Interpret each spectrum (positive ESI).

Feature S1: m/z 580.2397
[85.029, 7%] C4H5O2+
[105.019, 3%]
[107.050, 100%] C7H7O+
[123.117, 5%] C9H15+
[127.039, 9%] C6H7O3+
[133.065, 57%] C9H9O+
[145.050, 4%]
[149.060, 19%] C9H9O2+
[165.091, 9%] C10H13O2+
[177.091, 22%] C11H13O2+
[191.107, 23%] C12H15O2+
[279.138, 4%]
[297.149, 48%] C19H21O3+
[315.159, 13%] C19H23O4+
Which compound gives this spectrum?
C28H38NO12+; most likely C28H34O12 as [M+NH4]+. No structure assigned. Class: Diarylheptanoids. Confidence 0.99. Retention 5.2 min.
Chance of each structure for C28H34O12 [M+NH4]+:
- O=C(O)CC(=O)OCC1OC(OC(CCc2ccc(O)cc2)CC(=O)CCc2ccc(O)cc2)C(O)C(O)C1O (in silico) 0.20
- something else 0.80

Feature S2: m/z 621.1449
[83.050, 11%] C5H7O+
[85.029, 3%]
[97.029, 2%]
[111.044, 6%] C6H7O2+
[121.028, 2%]
[127.039, 3%]
[139.039, 16%] C7H7O3+
[157.050, 7%] C7H9O4+
[303.050, 100%] C15H11O7+
[319.103, 4%] C13H19O9+
Which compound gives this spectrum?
Composition C28H29O16+; not identified further. Class: Flavonoids. Confidence 0.99. Retention 4.3 min.

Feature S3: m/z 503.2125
[141.052, 3%] C5H10NaO3+
[317.085, 21%] C11H18NaO9+
[333.079, 26%] C11H18NaO10+
[335.093, 14%]
[337.171, 3%]
[371.141, 3%]
[378.155, 6%]
[427.161, 3%]
[457.131, 5%]
[457.215, 6%]
[471.184, 77%] C20H32NaO11+ (CH4O lost)
[471.247, 4%]
[485.202, 3%] C21H34NaO11+ (H2O lost)
[503.211, 100%] C21H36NaO12+ precursor
Which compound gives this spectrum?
C21H36NaO12+; most likely C21H36O12 as [M+Na]+. No structure assigned. Confidence 0.95. Retention 4.2 min.

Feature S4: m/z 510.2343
[107.050, 23%] C7H7O+
[123.044, 39%] C7H7O2+
[133.065, 48%] C9H9O+
[137.060, 6%] C8H9O2+
[149.060, 8%] C9H9O2+
[151.075, 4%] C9H11O2+
[163.075, 100%] C10H11O2+
[165.055, 30%] C9H9O3+
[177.091, 10%] C11H13O2+
[191.107, 14%] C12H15O2+
[193.087, 7%] C11H13O3+
[207.102, 4%] C12H15O3+
[295.133, 10%]
[313.144, 48%] C19H21O4+
Identity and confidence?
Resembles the [M+NH4]+ spectrum of Hirsutanonol5-O-glucoside (O=C(CCc1ccc(O)c(O)c1)CC(CCc1ccc(O)c(O)c1)OC1OC(CO)C(O)C(O)C1O, m/z 526.2283); the precursor differs by -O. (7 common, 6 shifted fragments) Likely C25H32O10, observed as [M+NH4]+. The formula is firmer than the structure. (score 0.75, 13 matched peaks). Retention 4.7 min.

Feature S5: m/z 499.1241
[163.039, 100%] C9H7O3+
[319.081, 25%] C16H15O7+
[499.121, 4%] C25H23O11+ precursor
Identity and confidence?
Isochlorogenic acid A, O=C(C=Cc1ccc(O)c(O)c1)OC1CC(O)(C(=O)O)CC(OC(=O)C=Cc2ccc(O)c(O)c2)C1O or a close isomer (C25H24O12, [M+H-H2O]+). Class: Organooxygen compounds. Confidence 0.93. Retention 4.9 min.
Chance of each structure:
- Isochlorogenic acid A, O=C(C=Cc1ccc(O)c(O)c1)OC1CC(O)(C(=O)O)CC(OC(=O)C=Cc2ccc(O)c(O)c2)C1O as [M+H-H2O]+ 0.40
- 3,4-di-O-caffeoylquinic acid, O=C(C=Cc1ccc(O)c(O)c1)OC1CC(O)(C(=O)O)CC(O)C1OC(=O)C=Cc1ccc(O)c(O)c1 as [M+H-H2O]+ 0.06
- Cynarin, O=C(C=Cc1ccc(O)c(O)c1)OC1CC(OC(=O)C=Cc2ccc(O)c(O)c2)(C(=O)O)CC(O)C1O as [M+H-H2O]+ 0.06
- 3,4-Dicaffeoyl-1,5-quinolactone, O=C(C=Cc1ccc(O)c(O)c1)OC1CC2(O)CC(OC2=O)C1OC(=O)C=Cc1ccc(O)c(O)c1 as [M+H]+ 0.05
- something else 0.43

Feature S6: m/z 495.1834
[137.060, 2%] C8H9O2+
[151.075, 1%] C9H11O2+
[153.127, 1%] C10H17O+
[175.075, 1%] C11H11O2+
[287.075, 1%]
[297.112, 1%]
[329.085, 1%] C12H18NaO9+
[333.060, 1%] C14H14NaO8+
[351.141, 2%] C16H24NaO7+
[433.184, 11%] C21H30NaO8+ (CH2O3 lost)
[435.164, 2%] C20H28NaO9+ (C2H4O2 lost)
[436.829, 1%]
[477.174, 1%] C22H30NaO10+ (H2O lost)
[495.184, 100%] C22H32NaO11+ precursor
What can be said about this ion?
C22H32NaO11+; most likely C22H32O11 as [M+Na]+. No structure assigned. Class: Saccharolipids. Confidence 0.96. Retention 4.6 min.
Chance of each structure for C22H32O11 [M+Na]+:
- CC(CCc1ccc(O)cc1)OC1OC(COC(=O)CC(C)(O)CC(=O)O)C(O)C(O)C1O 0.30
- Cc1cc(OC2OC(COC(=O)CC(C)(O)CC(=O)O)C(O)C(O)C2O)c(C(C)C)cc1O (in silico) 0.12
- something else 0.58

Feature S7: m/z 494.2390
[107.050, 100%] C7H7O+
[121.065, 2%] C8H9O+
[133.065, 59%] C9H9O+
[149.060, 15%] C9H9O2+
[165.091, 7%] C10H13O2+
[177.091, 19%] C11H13O2+
[191.107, 21%] C12H15O2+
[279.138, 3%]
[297.149, 34%] C19H21O3+
[315.159, 8%] C19H23O4+
Annotation?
[M+NH4]+, C25H32O9, O=C(CCc1ccc(O)cc1)CC(CCc1ccc(O)cc1)OC1OC(CO)C(O)C(O)C1O, 1,7-bis(4-hydroxyphenyl)-5-[(2R,3R,4S,5S,6R)-3,4,5-trihydroxy-6-(hydroxymethyl)oxan-2-yl]oxyheptan-3-one [level 2] No standard was run, so an isomer is possible. Retention 4.9 min.

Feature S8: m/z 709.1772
[73.029, 8%] C3H5O2+
[123.044, 17%] C7H7O2+
[139.039, 6%] C7H7O3+
[147.045, 3%]
[151.039, 9%] C8H7O3+
[165.055, 11%] C9H9O3+
[181.050, 54%] C9H9O4+
[245.045, 68%] C13H9O5+
[379.081, 8%] C21H15O7+
[397.090, 10%] C21H17O8+
[407.077, 5%] C22H15O8+
[425.087, 100%] C22H17O9+
[557.129, 54%] C27H25O13+
[577.136, 7%] C30H25O12+
What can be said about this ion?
C35H33O16+; most likely C35H32O16 as [M+H]+. No structure assigned. Confidence 0.95. Retention 4.6 min.

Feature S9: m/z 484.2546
[93.070, 30%] C7H9+
[107.086, 14%] C8H11+
[119.086, 30%] C9H11+
[121.102, 100%] C9H13+
[127.039, 12%] C6H7O3+
[147.044, 33%] C9H7O2+
[148.048, 16%]
[149.096, 35%] C10H13O+
[163.039, 39%] C9H7O3+
[164.043, 20%]
[167.107, 60%] C10H15O2+
[293.138, 16%] C16H21O5+
[304.090, 8%]
[311.149, 29%] C16H23O6+
Annotation?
C24H38NO9+; most likely C24H34O9 as [M+NH4]+. No structure assigned. Class: Saccharolipids. Confidence 0.95. Retention 5.2 min.

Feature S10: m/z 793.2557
[79.055, 2%]
[93.070, 12%] C7H9+
[107.086, 6%] C8H11+
[119.086, 2%]
[121.101, 32%] C9H13+
[149.096, 10%] C10H13O+
[167.106, 3%]
[303.050, 100%] C15H11O7+
[311.149, 13%] C16H23O6+
Annotation?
Composition C37H45O19+; not identified further. Class: Flavonoids. Confidence 0.99. Retention 4.9 min.

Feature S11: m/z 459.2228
[85.029, 4%] C4H5O2+
[105.019, 2%]
[109.102, 2%]
[111.081, 2%]
[119.086, 4%] C9H11+
[121.101, 2%]
[127.039, 4%] C6H7O3+
[133.101, 3%]
[135.117, 4%] C10H15+
[137.096, 5%] C9H13O+
[175.148, 14%] C13H19+
[193.159, 18%] C13H21O+
[211.169, 100%] C13H23O2+
What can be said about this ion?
Composition C22H35O10+; not identified further. Class: Fatty Acyls. Confidence 1.00. Retention 5.2 min.

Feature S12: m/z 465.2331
[71.050, 4%]
[73.029, 3%]
[81.070, 3%]
[85.029, 10%] C4H5O2+
[93.070, 4%]
[97.029, 7%] C5H5O2+
[115.039, 4%] C5H7O3+
[127.039, 5%] C6H7O3+
[133.050, 8%] C5H9O4+
[135.117, 12%] C10H15+
[145.050, 7%] C6H9O4+
[153.127, 100%] C10H17O+
[163.060, 2%]
[303.050, 4%]
Best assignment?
Composition C21H37O11+; not identified further. Confidence 1.00. Retention 4.4 min.

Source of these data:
Sample origin: Betula papyrifera
MS platform: Orbitrap Fusion
Material: stem
Setting: botanical garden, adult live plants
Title: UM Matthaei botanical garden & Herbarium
